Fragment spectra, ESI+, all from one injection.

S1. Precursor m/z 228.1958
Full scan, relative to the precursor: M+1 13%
strong (>30%): 67.0540 [C5H7+] 81.0700 [C6H9+] 83.0857 [C6H11+] 95.0847 [C7H11+] 109.1018 [C8H13+] 185.0833
Call: Composition C13H26NO2+; not identified further. Confidence 1.00. Observed at 29.3 min. Collision energy 20.

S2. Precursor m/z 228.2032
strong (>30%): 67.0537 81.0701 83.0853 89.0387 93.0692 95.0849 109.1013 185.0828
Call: No annotation. Observed at 29.5 min. Collision energy 20.

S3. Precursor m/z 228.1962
strong (>30%): 67.0541 [C5H7+] 81.0696 [C6H9+] 89.0379 [C7H5+] 95.0852 [C7H11+] 185.0830
medium (5-30%): 109.1014 [C8H13+]
Call: Composition C13H26NO2+; not identified further. Confidence 1.00. Observed at 29.6 min. Collision energy 20.

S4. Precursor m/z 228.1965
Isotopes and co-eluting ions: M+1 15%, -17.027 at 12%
strong (>30%): 81.0690 [C6H9+] 83.0855 [C6H11+] 89.0383 [C7H5+] 95.0858 [C7H11+] 185.0825
Call: Composition C13H26NO2+; not identified further. Confidence 0.97. Observed at 30.4 min. Collision energy 20.

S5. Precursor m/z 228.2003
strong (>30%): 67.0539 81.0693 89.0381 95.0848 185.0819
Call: Unassigned. Observed at 31.5 min. Collision energy 20.

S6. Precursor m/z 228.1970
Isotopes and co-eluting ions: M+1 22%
strong (>30%): 67.0538 [C5H7+] 81.0692 [C6H9+] 89.0393 [C7H5+] 95.0856 [C7H11+] 109.1011 [C8H13+] 185.0822
Call: Composition C13H26NO2+; not identified further. Confidence 0.97. Observed at 31.5 min. Collision energy 20.

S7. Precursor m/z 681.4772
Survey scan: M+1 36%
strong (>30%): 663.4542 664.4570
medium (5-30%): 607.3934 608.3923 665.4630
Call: Unknown. Observed at 33.6 min. Collision energy 20.

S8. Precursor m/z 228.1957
strong (>30%): 67.0553 [C5H7+] 95.0852 [C7H11+] 109.1011 [C8H13+] 185.0816
Call: Composition C13H26NO2+; not identified further. Confidence 0.94. Observed at 33.8 min. Collision energy 20.

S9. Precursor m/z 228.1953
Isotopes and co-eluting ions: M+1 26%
strong (>30%): 67.0532 [C5H7+] 89.0380 [C7H5+] 95.0852 [C7H11+] 109.1011 [C8H13+]
Call: Composition C13H26NO2+; not identified further. Confidence 0.99. Observed at 34.9 min. Collision energy 20.

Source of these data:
Species: Homo sapiens
Mass spectrometer: Bruker Impact II QqTOF
Preparation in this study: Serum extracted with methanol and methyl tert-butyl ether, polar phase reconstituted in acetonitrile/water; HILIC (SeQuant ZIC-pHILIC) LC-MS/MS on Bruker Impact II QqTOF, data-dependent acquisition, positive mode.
Material: serum
Method: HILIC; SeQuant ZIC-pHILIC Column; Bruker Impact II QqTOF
Clinical group: decompensated NAFLD-related cirrhosis
Sample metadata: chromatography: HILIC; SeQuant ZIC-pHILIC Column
Title: Cirrhosis-related metabolomics study
